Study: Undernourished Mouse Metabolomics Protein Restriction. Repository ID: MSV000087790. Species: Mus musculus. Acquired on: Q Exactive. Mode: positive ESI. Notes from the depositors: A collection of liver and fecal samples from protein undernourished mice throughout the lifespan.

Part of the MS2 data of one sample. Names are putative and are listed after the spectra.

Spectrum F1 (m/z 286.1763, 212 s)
70.065;0.569 [C4H8N+]
75.055;0.039
84.081;0.020
86.096;0.457 [C5H12N+]
116.071;1.000 [C5H10NO2+]
127.086;0.080 [C6H11N2O+]
129.102;0.020
143.118;0.331 [C7H15N2O+]
155.081;0.067 [C7H11N2O2+]
171.113;0.065 [C8H15N2O2+]
286.175;0.030 [C13H24N3O4+ (precursor)]
Spectrum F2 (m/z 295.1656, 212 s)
56.050;0.022
70.065;0.024 [C4H8N+]
84.044;0.244 [C4H6NO+]
84.081;0.020 [C5H10N+]
86.096;0.103 [C5H12N+]
91.054;0.174 [C7H7+]
103.054;0.044
107.049;0.027
119.049;0.134 [C8H7O+]
120.081;0.679 [C8H10N+]
121.065;0.022 [C8H9O+]
130.050;0.030
131.049;0.025
132.102;0.024 [C6H14NO2+]
134.081;0.050
136.062;0.192
136.076;1.000 [C8H10NO+]
162.041;0.099
166.086;0.326 [C9H12NO2+]
186.091;0.044
231.113;0.021
232.096;0.038
278.102;0.044
295.165;0.091 [C15H23N2O4+ (precursor)]
Spectrum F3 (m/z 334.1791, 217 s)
56.050;0.032
69.070;0.046 [C5H9+]
70.065;0.185 [C4H8N+]
72.081;0.020
84.044;0.134 [C4H6NO+]
86.096;1.000 [C5H12N+]
104.053;0.059 [C4H10NS+]
118.065;0.054 [C8H8N+]
120.081;0.042 [C8H10N+]
130.050;0.023
130.065;0.022
132.081;0.029
133.031;0.027
141.102;0.020
144.081;0.056 [C10H10N+]
146.060;0.246 [C9H8NO+]
150.058;0.150 [C5H12NO2S+]
157.133;0.573 [C8H17N2O+]
159.091;0.053 [C10H11N2+]
169.097;0.020
170.060;0.025
185.128;0.266 [C9H17N2O2+]
187.108;0.038
188.070;0.472
205.097;0.143 [C11H13N2O2+]
221.094;0.024
225.102;0.043
334.177;0.034 [C14H28N3O4S+ (precursor)]
Spectrum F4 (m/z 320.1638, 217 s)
56.050;0.095 [C3H6N+]
61.011;0.036
69.070;0.090 [C5H9+]
70.065;0.096 [C4H8N+]
72.081;0.051 [C4H10N+]
75.055;0.197 [C2H7N2O+]
86.096;0.909 [C5H12N+]
102.055;0.033
104.053;0.170 [C4H10NS+]
110.071;0.021
120.081;0.030
133.032;0.103 [C5H9O2S+]
143.118;1.000 [C7H15N2O+]
150.058;0.400 [C5H12NO2S+]
171.113;0.264 [C8H15N2O2+]
Spectrum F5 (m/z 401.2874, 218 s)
60.045;0.021
60.056;0.064
70.065;1.000 [C4H8N+]
71.049;0.031
72.081;0.150 [C4H10N+]
74.060;0.033
84.044;0.055 [C4H6NO+]
84.081;0.126 [C5H10N+]
86.096;0.379 [C5H12N+]
88.039;0.026
88.076;0.023
98.060;0.021
101.071;0.024
110.071;0.032
112.087;0.157 [C5H10N3+]
115.086;0.028
116.071;0.072 [C5H10NO2+]
126.055;0.022
127.086;0.021
129.102;0.072 [C6H13N2O+]
130.086;0.024
140.082;0.029
147.113;0.022
157.109;0.036
175.119;0.027
183.149;0.060 [C10H19N2O+]
187.108;0.028
215.138;0.058 [C10H19N2O3+]
225.170;0.111 [C11H21N4O+]
229.154;0.135 [C11H21N2O3+]
258.144;0.023
270.192;0.021
271.176;0.047 [C12H23N4O3+]
288.202;0.079 [C12H26N5O3+]
384.259;0.032
401.286;0.631 [C18H37N6O4+ (precursor)]
Spectrum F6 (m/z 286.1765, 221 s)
69.070;0.020
70.065;0.656 [C4H8N+]
72.081;0.130 [C4H10N+]
84.081;0.046 [C5H10N+]
86.096;0.603 [C5H12N+]
114.091;0.056 [C6H12NO+]
116.070;1.000 [C5H10NO2+]
120.081;0.020
127.086;0.082 [C6H11N2O+]
129.102;0.027
142.123;0.042 [C8H16NO+]
143.118;0.282 [C7H15N2O+]
155.081;0.070 [C7H11N2O2+]
171.113;0.074 [C8H15N2O2+]
229.154;0.030
245.186;0.020
286.176;0.037 [C13H24N3O4+ (precursor)]
Spectrum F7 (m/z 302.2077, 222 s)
55.054;0.045 [C4H7+]
72.081;1.000 [C4H10N+]
86.096;0.324 [C5H12N+]
132.102;0.076 [C6H14NO2+]
143.118;0.662 [C7H15N2O+]
157.133;0.099 [C8H17N2O+]
171.113;0.401 [C8H15N2O2+]
185.128;0.057 [C9H17N2O2+]
231.170;0.026
Spectrum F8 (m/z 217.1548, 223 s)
69.070;0.040 [C5H9+]
72.081;0.022
83.049;0.033
86.096;1.000 [C5H12N+]
111.044;0.056 [C6H7O2+]
144.081;0.021
146.117;0.605 [C7H16NO2+ loss of C3H5NO]
155.070;0.055
157.133;0.180 [C8H17N2O+ loss of C2H4O2]
173.080;0.049
217.154;0.064 [C10H21N2O3+ (precursor)]

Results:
F1 (286.1763): Likely formula C13H23N3O4 ([M+H]+, ion C13H24N3O4+). Likely class: Carboxylic acids and derivatives.
Possible structures for C13H23N3O4 [M+H]+ (probability): Ala-Val-Pro, CC(N)C(=O)NC(C(=O)N1CCCC1C(=O)O)C(C)C, p=51%; Val-Ala-Pro, CC(NC(=O)C(N)C(C)C)C(=O)N1CCCC1C(=O)O, p=4%; CC(C)CC(N)C(=O)NCC(=O)N1CCCC1C(=O)O, p=4%; not listed, p=41%
F2 (295.1656): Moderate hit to H-Tyr-Leu-OH, CC(C)CC(NC(=O)C(N)Cc1ccc(O)cc1)C(=O)O; C15H22N2O4 as [M+H]+. The formula is firmer than the structure. Class: Organic acids and derivatives > Carboxylic acids and derivatives.
F3 (334.1791): Likely formula C14H27N3O4S ([M+H]+, ion C14H28N3O4S+). (p = 0.97).
Possible structures for C14H27N3O4S [M+H]+ (probability): Ala-Ile-Met, CCC(C)C(NC(=O)C(C)N)C(=O)NC(CCSC)C(=O)O, p=47%; not listed, p=53%
F4 (320.1638): Likely formula C13H25N3O4S ([M+H]+, ion C13H26N3O4S+). (p = 0.99).
Possible structures for C13H25N3O4S [M+H]+ (probability): Gly-Ile-Met, CCC(C)C(NC(=O)CN)C(=O)NC(CCSC)C(=O)O, p=18%; not listed, p=82%
F5 (401.2874): Likely formula C18H36N6O4 ([M+H]+, ion C18H37N6O4+). Likely class: Polypeptides.
Possible structures for C18H36N6O4 [M+H]+ (probability): Arg-Ile-Ile, CCC(C)C(NC(=O)C(NC(=O)C(N)CCCN=C(N)N)C(C)CC)C(=O)O, p=8%; Arg-Ile-Leu, CCC(C)C(NC(=O)C(N)CCCN=C(N)N)C(=O)NC(CC(C)C)C(=O)O, p=4%; Arg-Leu-Ile, CCC(C)C(NC(=O)C(CC(C)C)NC(=O)C(N)CCCN=C(N)N)C(=O)O, p=4%; not listed, p=84%
F6 (286.1765): Likely formula C13H23N3O4 ([M+H]+, ion C13H24N3O4+). (p = 0.92).
Possible structures for C13H23N3O4 [M+H]+ (probability): Gly-Pro-Ile, CCC(C)C(NC(=O)C1CCCN1C(=O)CN)C(=O)O, p=15%; Gly-Pro-Leu, CC(C)CC(NC(=O)C1CCCN1C(=O)CN)C(=O)O, p=10%; not listed, p=75%
F7 (302.2077): Likely formula C14H27N3O4 ([M+H]+, ion C14H28N3O4+). (p = 1.00).
Possible structures for C14H27N3O4 [M+H]+ (probability): Ala-Val-Ile, CCC(C)C(NC(=O)C(NC(=O)C(C)N)C(C)C)C(=O)O, p=18%; Ala-Val-Leu, CC(C)CC(NC(=O)C(NC(=O)C(C)N)C(C)C)C(=O)O, p=12%; not listed, p=70%
F8 (217.1548): Likely formula C10H20N2O3 ([M+H]+, ion C10H21N2O3+). Likely class: Carboxylic acids and derivatives. (p = 0.99)
